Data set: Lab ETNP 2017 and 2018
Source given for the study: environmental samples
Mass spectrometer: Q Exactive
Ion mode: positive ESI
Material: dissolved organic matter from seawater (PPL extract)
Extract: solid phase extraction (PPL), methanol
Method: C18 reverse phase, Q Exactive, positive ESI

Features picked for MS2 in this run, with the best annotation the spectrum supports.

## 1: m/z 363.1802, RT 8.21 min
**Moderate [10-40%]** 285.149 [C18H21O3+ (loss of C2H6O3)]	299.165 [C19H23O3+ (loss of CH2O2 + H2O)]	331.154 [C19H23O5+ (loss of CH4O)]	257.156	345.204	271.169 [C18H23O2+ (loss of C2H4O4)]	267.139 [C18H19O2+ (loss of C2H8O4)]	183.117 [C14H15+ (loss of C6H12O6)]	145.101 [C11H13+]	119.085 [C9H11+]	211.112 [C15H15O+ (loss of C5H12O5)]
**Major [>40%]** 363.179 [C20H27O6+ (precursor)]	317.175 [C19H25O4+ (loss of CH2O2)]	345.168
Result: Likely formula C20H26O6 ([M+H]+, ion C20H27O6+).

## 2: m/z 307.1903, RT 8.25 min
**Moderate [10-40%]** 97.065 [C6H9O+]	307.191 [C18H27O4+ (precursor)]	289.180 [C18H25O3+ (loss of H2O)]	247.133 [C15H19O3+ (loss of C3H8O)]	95.086 [C7H11+]	187.112 [C13H15O+ (loss of C5H12O3)]	159.117 [C12H15+ (loss of C6H12O4)]	229.123	145.101 [C11H13+ (loss of C7H14O4)]	173.097 [C12H13O+ (loss of C6H14O3)]	215.107
**Major [>40%]** 155.107 [C9H15O2+ (loss of C9H12O2)]	157.122 [C9H17O2+ (loss of C9H10O2)]	113.096 [C7H13O+ (loss of C11H14O3)]
Result: The ion is C18H27O4+.

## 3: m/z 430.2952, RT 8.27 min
**Minor [<10%]** 95.086 [C7H11+]
**Moderate [10-40%]** 109.065 [C7H9O+]	95.049 [C6H7O+]	93.070 [C7H9+]	121.065 [C8H9O+]	81.034 [C5H5O+]	107.086 [C8H11+]	124.076 [C7H10NO+]	119.085 [C9H11+]	81.070 [C6H9+]	121.101 [C9H13+]
**Major [>40%]** 96.081 [C6H10N+]	430.296 [C26H40NO4+ (precursor)]	112.076 [C6H10NO+]
Result: The ion is C26H40NO4+.

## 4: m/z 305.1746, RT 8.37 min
**Moderate [10-40%]** 259.170 [C17H23O2+ (loss of CH2O2)]	245.153 [C16H21O2+ (loss of C2H4O2)]	157.101 [C12H13+ (loss of C6H12O4)]	171.117 [C13H15+ (loss of C5H10O4)]	189.127 [C13H17O+ (loss of C5H8O3)]	185.097 [C13H13O+ (loss of C5H12O3)]	227.144 [C16H19O+ (loss of C2H6O3)]	231.139 [C15H19O2+ (loss of C3H6O2)]	185.133 [C14H17+ (loss of C4H8O4)]	245.117 [C15H17O3+ (loss of C3H8O)]	109.065 [C7H9O+ (loss of C11H16O3)]	203.107 [C13H15O2+ (loss of C5H10O2)]
**Major [>40%]** 305.175 [C18H25O4+ (precursor)]	287.165 [C18H23O3+ (loss of H2O)]
Result: The ion is C18H25O4+.

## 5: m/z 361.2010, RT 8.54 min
**Moderate [10-40%]** 329.175 [C20H25O4+ (loss of CH4O)]	343.191 [C21H27O4+ (loss of H2O)]	269.154 [C18H21O2+ (loss of C3H8O3)]	119.085 [C9H11+]	311.164 [C20H23O3+ (loss of CH6O2)]	283.169 [C19H23O2+ (loss of C2H6O3)]	121.101 [C9H13+]	255.138 [C17H19O2+ (loss of C4H10O3)]	171.117 [C13H15+ (loss of C8H14O5)]	159.117 [C12H15+]	301.179 [C19H25O3+ (loss of C2H4O2)]	343.154
**Major [>40%]** 361.201 [C21H29O5+ (precursor)]	127.039 [C6H7O3+]
Result: The ion is C21H29O5+.

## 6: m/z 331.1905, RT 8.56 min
**Moderate [10-40%]** 285.185 [C19H25O2+ (loss of CH2O2)]	271.170 [C18H23O2+ (loss of C2H4O2)]	157.101 [C12H13+ (loss of C8H14O4)]	161.096 [C11H13O+ (loss of C9H14O3)]	253.159 [C18H21O+ (loss of C2H6O3)]	229.122 [C15H17O2+ (loss of C5H10O2)]	257.154 [C17H21O2+ (loss of C3H6O2)]	225.128 [C16H17O+ (loss of C4H10O3)]	211.112 [C15H15O+ (loss of C5H12O3)]	119.086 [C9H11+]	197.133 [C15H17+ (loss of C5H10O4)]	107.086 [C8H11+]
**Major [>40%]** 331.190 [C20H27O4+ (precursor)]	313.180 [C20H25O3+ (loss of H2O)]
Result: The ion is C20H27O4+.

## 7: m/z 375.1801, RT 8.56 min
**Moderate [10-40%]** 241.122 [C16H17O2+ (loss of C5H10O4)]	357.168	357.209	161.096 [C11H13O+]	171.117 [C13H15+]	276.132	297.149 [C19H21O3+ (loss of C2H6O3)]	315.159 [C19H23O4+ (loss of C2H4O2)]	255.138 [C17H19O2+ (loss of C4H8O4)]	343.156	119.086 [C9H11+]	173.097 [C12H13O+]	159.081 [C11H11O+]
**Major [>40%]** 375.180 [C21H27O6+ (precursor)]
Result: The ion is C21H27O6+.
Candidates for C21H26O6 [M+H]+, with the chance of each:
  Picrasin b, COC1=C(C)C2CC(=O)OC3CC4C(C)=CC(O)C(=O)C4(C)C(C1=O)C32C (21%)
  COC1=CC(C)C2CC3OC(=O)CC4C(C)=C(OC)C(=O)C(C34)C2(C)C1=O (4%)
  none of these (75%)

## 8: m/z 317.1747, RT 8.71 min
**Moderate [10-40%]** 299.165 [C19H23O3+ (loss of H2O)]	257.154 [C17H21O2+ (loss of C2H4O2)]	271.169 [C18H23O2+ (loss of CH2O2)]	225.128 [C16H17O+ (loss of C3H8O3)]	239.144 [C17H19O+ (loss of C2H6O3)]	197.133 [C15H17+ (loss of C4H8O4)]	299.201	257.118 [C16H17O3+ (loss of C3H8O)]	187.112 [C13H15O+ (loss of C6H10O3)]	173.097 [C12H13O+ (loss of C7H12O3)]	95.086 [C7H11+]	133.101 [C10H13+ (loss of C9H12O4)]	229.123 [C15H17O2+ (loss of C4H8O2)]
**Major [>40%]** 317.175 [C19H25O4+ (precursor)]
Result: The ion is C19H25O4+.

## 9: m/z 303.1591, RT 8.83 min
**Moderate [10-40%]** 243.138 [C16H19O2+ (loss of C2H4O2)]	285.149 [C18H21O3+ (loss of H2O)]	257.154 [C17H21O2+ (loss of CH2O2)]	285.185	201.091 [C13H13O2+ (loss of C5H10O2)]	261.148 [C16H21O3+ (loss of C2H2O)]	157.101 [C12H13+ (loss of C6H10O4)]	203.107 [C13H15O2+ (loss of C5H8O2)]	107.085 [C8H11+ (loss of C10H12O4)]	219.102 [C13H15O3+ (loss of C5H8O)]	119.086 [C9H11+ (loss of C9H12O4)]	171.117 [C13H15+ (loss of C5H8O4)]
**Major [>40%]** 303.159 [C18H23O4+ (precursor)]	245.118 [C15H17O3+ (loss of C3H6O)]
Result: The ion is C18H23O4+.

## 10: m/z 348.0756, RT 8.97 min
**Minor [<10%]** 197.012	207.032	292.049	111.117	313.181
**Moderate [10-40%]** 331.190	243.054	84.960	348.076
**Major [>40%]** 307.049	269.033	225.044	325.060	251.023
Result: Not annotated.

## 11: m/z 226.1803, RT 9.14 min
**Moderate [10-40%]** 163.148 [C12H19+ (loss of CH5NO2)]	91.054 [C7H7+ (loss of C6H17NO2)]	81.070 [C6H9+ (loss of C7H15NO2)]	83.086 [C6H11+ (loss of C7H13NO2)]	95.086 [C7H11+ (loss of C6H13NO2)]	121.101 [C9H13+ (loss of C4H11NO2)]	107.086 [C8H11+ (loss of C5H13NO2)]	97.101 [C7H13+ (loss of C6H11NO2)]	162.007	198.185	93.070 [C7H9+ (loss of C6H15NO2)]	173.133 [C13H17+ (loss of 2 H2O + NH3)]
**Major [>40%]** 226.180 [C13H24NO2+ (precursor)]	180.175 [C12H22N+ (loss of CH2O2)]
Result: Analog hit: Brassylic acid | O=C(O)CCCCCCCCCCCC(=O)O | [M+H-H2O]+ | delta -0.9840 | +HN -O. (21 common, 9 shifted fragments) That gives C13H24NO2+. The link is tentative.

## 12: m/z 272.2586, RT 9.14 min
**Minor [<10%]** 86.060 [C4H8NO+ (loss of C12H26O)]	104.071
**Moderate [10-40%]** 100.076 [C5H10NO+ (loss of C11H24O)]
**Major [>40%]** 254.248 [C16H32NO+ (loss of H2O)]	272.259 [C16H34NO2+ (precursor)]
Result: Likely formula C16H33NO2 ([M+H]+, ion C16H34NO2+).
Candidates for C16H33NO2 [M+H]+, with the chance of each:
  CCCCCCCCCCCCN1CCOC(O)C1 (in silico) (11%)
  none of these (89%)

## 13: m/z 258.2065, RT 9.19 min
**Minor [<10%]** 173.133 [C13H17+ (loss of CH11NO3)]	95.086 [C7H11+ (loss of C7H17NO3)]	223.170 [C14H23O2+ (loss of H2O + NH3)]	83.086 [C6H11+ (loss of C8H17NO3)]	121.101 [C9H13+ (loss of C5H15NO3)]	107.086 [C8H11+ (loss of C6H17NO3)]	97.101 [C7H13+ (loss of C7H15NO3)]	208.169 [C13H22NO+ (loss of CH6O2)]	93.070 [C7H9+ (loss of C7H19NO3)]
**Moderate [10-40%]** 180.175 [C12H22N+ (loss of C2H6O3)]	163.148 [C12H19+ (loss of C2H9NO3)]	81.070 [C6H9+ (loss of C8H19NO3)]	181.159 [C12H21O+ (loss of C2H7NO2)]
**Major [>40%]** 226.180 [C13H24NO2+ (loss of CH4O)]
Result: The ion is C14H28NO3+. Class: Fatty Acyls.

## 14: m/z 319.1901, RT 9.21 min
**Moderate [10-40%]** 301.180 [C19H25O3+ (loss of H2O)]	273.185 [C18H25O2+ (loss of CH2O2)]	199.112 [C14H15O+ (loss of C5H12O3)]	171.117 [C13H15+ (loss of C6H12O4)]	259.132 [C16H19O3+ (loss of C3H8O)]	259.171	185.132 [C14H17+ (loss of C5H10O4)]	157.101 [C12H13+ (loss of C7H14O4)]	145.101 [C11H13+ (loss of C8H14O4)]	227.107	287.165 [C18H23O3+ (loss of CH4O)]	107.086 [C8H11+]	301.144
**Major [>40%]** 319.190 [C19H27O4+ (precursor)]
Result: The ion is C19H27O4+.

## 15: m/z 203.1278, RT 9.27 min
**Minor [<10%]** 79.055 [C6H7+ (loss of C4H12O4)]	93.070 [C7H9+ (loss of C3H10O4)]	157.123 [C9H17O2+ (loss of CH2O2)]	81.070 [C6H9+ (loss of C4H10O4)]	171.102 [C9H15O3+ (loss of CH4O)]	157.102	185.096
**Moderate [10-40%]** 203.128 [C10H19O4+ (precursor)]	107.086 [C8H11+ (loss of C2H8O4)]	83.086 [C6H11+ (loss of C4H8O4)]	135.081 [C9H11O+ (loss of CH8O3)]	153.091 [C9H13O2+ (loss of CH6O2)]
**Major [>40%]** 125.096 [C8H13O+ (loss of C2H6O3)]	97.101 [C7H13+ (loss of C3H6O4)]
Result: The ion is C10H19O4+. Possibly formed in the source.

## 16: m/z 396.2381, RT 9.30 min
**Moderate [10-40%]** 329.175 [C20H25O4+ (loss of CH9NO2)]	347.186 [C20H27O5+ (loss of CH7NO)]	161.096 [C11H13O+]	343.191 [C21H27O4+ (loss of 2 H2O + NH3)]	179.107 [C11H15O2+]	283.170 [C19H23O2+ (loss of C2H11NO4)]	269.154 [C18H21O2+ (loss of C3H13NO4)]	95.049 [C6H7O+]	301.180 [C19H25O3+ (loss of C2H9NO3)]	151.075 [C9H11O2+]	319.154 [C18H23O5+ (loss of C3H11NO)]
**Major [>40%]** 361.202 [C21H29O5+ (loss of H2O + NH3)]	311.165 [C20H23O3+ (loss of CH11NO3)]	379.213
Result: Likely formula C21H30O6 ([M+NH4]+, ion C21H34NO6+).

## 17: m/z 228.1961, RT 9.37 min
**Moderate [10-40%]** 81.070 [C6H9+ (loss of C7H17NO2)]	83.086 [C6H11+ (loss of C7H15NO2)]	97.101 [C7H13+ (loss of C6H13NO2)]	193.159 [C13H21O+ (loss of H2O + NH3)]	133.101 [C10H13+ (loss of C3H13NO2)]	119.086 [C9H11+ (loss of C4H15NO2)]	147.117 [C11H15+ (loss of C2H11NO2)]	228.197 [C13H26NO2+ (precursor)]	93.070 [C7H9+ (loss of C6H17NO2)]	151.148 [C11H19+ (loss of C2H7NO2)]	111.081 [C7H11O+ (loss of C6H15NO)]
**Major [>40%]** 95.086 [C7H11+ (loss of C6H15NO2)]	175.148 [C13H19+ (loss of 2 H2O + NH3)]	109.101 [C8H13+ (loss of C5H13NO2)]
Result: The ion is C13H26NO2+.

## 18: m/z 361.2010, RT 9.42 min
**Moderate [10-40%]** 343.191 [C21H27O4+ (loss of H2O)]	329.175 [C20H25O4+ (loss of CH4O)]	269.154 [C18H21O2+ (loss of C3H8O3)]	207.101 [C12H15O3+ (loss of C9H14O2)]	283.169 [C19H23O2+ (loss of C2H6O3)]	294.178	119.086 [C9H11+]	145.101 [C11H13+]	161.097 [C11H13O+]	107.086 [C8H11+]	147.081 [C10H11O+]	171.117 [C13H15+ (loss of C8H14O5)]	157.101 [C12H13+]
**Major [>40%]** 361.201 [C21H29O5+ (precursor)]
Result: The ion is C21H29O5+.

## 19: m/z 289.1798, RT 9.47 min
**Moderate [10-40%]** 173.096 [C12H13O+ (loss of C6H12O2)]	187.112 [C13H15O+ (loss of C5H10O2)]	229.157	229.121	145.101 [C11H13+ (loss of C7H12O3)]	243.175 [C17H23O+ (loss of CH2O2)]	183.117 [C14H15+ (loss of C4H10O3)]	119.086 [C9H11+ (loss of C9H14O3)]	159.117 [C12H15+ (loss of C6H10O3)]	171.117 [C13H15+ (loss of C5H10O3)]	169.101 [C13H13+ (loss of C5H12O3)]	106.086
**Major [>40%]** 289.180 [C18H25O3+ (precursor)]	271.169 [C18H23O2+ (loss of H2O)]
Result: The ion is C18H25O3+.

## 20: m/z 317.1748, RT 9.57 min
**Moderate [10-40%]** 271.170 [C18H23O2+ (loss of CH2O2)]	95.086 [C7H11+]	285.113	299.201	257.154 [C17H21O2+ (loss of C2H4O2)]	81.070 [C6H9+]	119.085 [C9H11+ (loss of C10H14O4)]	243.137 [C16H19O2+ (loss of C3H6O2)]	107.086 [C8H11+]	285.149 [C18H21O3+ (loss of CH4O)]	93.070 [C7H9+]	197.133 [C15H17+ (loss of C4H8O4)]
**Major [>40%]** 317.175 [C19H25O4+ (precursor)]	299.164 [C19H23O3+ (loss of H2O)]
Result: The ion is C19H25O4+.

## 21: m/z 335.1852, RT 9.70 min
**Moderate [10-40%]** 267.138 [C18H19O2+ (loss of CH8O3)]	261.149 [C16H21O3+ (loss of C3H6O2)]	141.055 [C7H9O3+ (loss of C12H18O2)]	275.165 [C17H23O3+ (loss of C2H4O2)]	165.055 [C9H9O3+ (loss of C10H18O2)]	149.096 [C10H13O+ (loss of C9H14O4)]	157.101 [C12H13+ (loss of C7H14O5)]	81.070 [C6H9+]
**Major [>40%]** 303.159 [C18H23O4+ (loss of CH4O)]	335.186 [C19H27O5+ (precursor)]	285.149 [C18H21O3+ (loss of CH6O2)]	129.055 [C6H9O3+]	175.112 [C12H15O+ (loss of C7H12O4)]	243.102
Result: The ion is C19H27O5+.

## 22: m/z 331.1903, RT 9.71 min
**Moderate [10-40%]** 313.180 [C20H25O3+ (loss of H2O)]	285.185 [C19H25O2+ (loss of CH2O2)]	271.169 [C18H23O2+ (loss of C2H4O2)]	107.086 [C8H11+]	225.128 [C16H17O+ (loss of C4H10O3)]	95.086 [C7H11+]	183.117 [C14H15+ (loss of C6H12O4)]	253.159 [C18H21O+ (loss of C2H6O3)]	173.096 [C12H13O+ (loss of C8H14O3)]	159.117 [C12H15+ (loss of C8H12O4)]	111.044 [C6H7O2+]	175.112 [C12H15O+ (loss of C8H12O3)]	239.143 [C17H19O+ (loss of C3H8O3)]
**Major [>40%]** 331.191 [C20H27O4+ (precursor)]
Result: The ion is C20H27O4+.

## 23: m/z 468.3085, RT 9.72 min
**Minor [<10%]** 450.298 [C22H45NO6P+ (loss of H2O)]	125.000 [C2H6O4P+]	285.242
**Moderate [10-40%]** 86.096 [C5H12N+]	468.309 [C22H47NO7P+ (precursor)]
**Major [>40%]** 184.073 [C5H15NO4P+]	104.107 [C5H14NO+]
Result: Level 3: LPC 14:0 | C22H46NO7P | [M+H]+.

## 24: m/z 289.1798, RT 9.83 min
**Moderate [10-40%]** 271.170 [C18H23O2+ (loss of H2O)]	123.080 [C8H11O+ (loss of C10H14O2)]	229.122 [C15H17O2+ (loss of C3H8O)]	229.159 [C16H21O+ (loss of C2H4O2)]	231.138 [C15H19O2+ (loss of C3H6O)]	243.174 [C17H23O+ (loss of CH2O2)]	119.086 [C9H11+ (loss of C9H14O3)]	159.118 [C12H15+ (loss of C6H10O3)]	187.112 [C13H15O+ (loss of C5H10O2)]	215.107 [C14H15O2+ (loss of C4H10O)]	145.101 [C11H13+ (loss of C7H12O3)]	201.128 [C14H17O+ (loss of C4H8O2)]	107.086 [C8H11+ (loss of C10H14O3)]
**Major [>40%]** 289.180 [C18H25O3+ (precursor)]
Result: The ion is C18H25O3+.

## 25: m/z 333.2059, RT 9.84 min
**Moderate [10-40%]** 213.128 [C15H17O+ (loss of C5H12O3)]	145.101 [C11H13+ (loss of C9H16O4)]	163.111 [C11H15O+ (loss of C9H14O3)]	171.117 [C13H15+ (loss of C7H14O4)]	301.180 [C19H25O3+ (loss of CH4O)]	95.086 [C7H11+]	273.185 [C18H25O2+ (loss of C2H4O2)]	133.101 [C10H13+]	149.096 [C10H13O+ (loss of C10H16O3)]	107.086 [C8H11+]	199.112 [C14H15O+ (loss of C6H14O3)]
**Major [>40%]** 333.206 [C20H29O4+ (precursor)]	315.196 [C20H27O3+ (loss of H2O)]	287.201 [C19H27O2+ (loss of CH2O2)]
Result: The ion is C20H29O4+.

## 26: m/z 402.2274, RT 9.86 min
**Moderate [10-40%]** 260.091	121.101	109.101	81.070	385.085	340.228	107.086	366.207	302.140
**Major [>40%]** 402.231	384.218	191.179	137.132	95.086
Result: No confident match or formula.

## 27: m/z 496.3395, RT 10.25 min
**Minor [<10%]** 125.000 [C2H6O4P+]	478.329 [C24H49NO6P+ (loss of H2O)]	313.273
**Moderate [10-40%]** 86.096 [C5H12N+]	496.339 [C24H51NO7P+ (precursor)]
**Major [>40%]** 184.073 [C5H15NO4P+]	104.107 [C5H14NO+]
Result: LPC 16:0, C24H50NO7P, [M+H]+; lysophosphatidylcholine by its class-specific fragments.

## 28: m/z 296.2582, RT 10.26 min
**Moderate [10-40%]** 296.259 [C18H34NO2+ (precursor)]	121.101 [C9H13+ (loss of C9H21NO2)]	119.086 [C9H11+ (loss of C9H23NO2)]	261.222 [C18H29O+ (loss of H2O + NH3)]	123.117 [C9H15+ (loss of C9H19NO2)]	153.127 [C10H17O+ (loss of C8H17NO)]	107.085 [C8H11+ (loss of C10H23NO2)]
**Major [>40%]** 127.112 [C8H15O+ (loss of C10H19NO)]	279.232 [C18H31O2+ (loss of NH3)]	109.101 [C8H13+ (loss of C10H21NO2)]	95.086 [C7H11+]	135.117 [C10H15+ (loss of C8H19NO2)]	169.122 [C10H17O2+ (loss of C8H17N)]	81.070 [C6H9+]
Result: The ion is C18H34NO2+.

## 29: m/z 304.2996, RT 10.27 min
**Minor [<10%]** 223.169
**Moderate [10-40%]** 212.237 [C14H30N+ (loss of C7H8)]
**Major [>40%]** 304.300 [C21H38N+ (precursor)]	91.054 [C7H7+]
Result: [M]+ of C21H38N: Benzododecinium, CCCCCCCCCCCC[N+](C)(C)Cc1ccccc1, or an isomer much like it. Class: Benzene and substituted derivatives.
Candidates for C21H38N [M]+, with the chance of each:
  Benzododecinium, CCCCCCCCCCCC[N+](C)(C)Cc1ccccc1 (97%)
  none of these (3%)

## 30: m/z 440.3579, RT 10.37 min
**Minor [<10%]** 229.216 [C14H29O2+]	75.044 [C3H7O2+]	397.271	98.984	273.242	130.086	83.086	299.294
**Moderate [10-40%]** 85.101 [C6H13+]	423.331 [C22H47O7+ (loss of NH3)]	177.112 [C8H17O4+]	283.175 [C12H27O7+ (loss of C10H23N)]
**Major [>40%]** 89.060 [C4H9O2+]	133.086 [C6H13O3+]
Result: Likely formula C22H46O7 ([M+NH4]+, ion C22H50NO7+). Class: Organooxygen compounds.
Candidates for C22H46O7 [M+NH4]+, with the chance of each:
  CCCCCCCCCCOCCOCCOCCOCCOCCOCCO (45%)
  CC(C)CCCCCCCOCCOCCOCCOCCOCCOCCO (6%)
  none of these (49%)
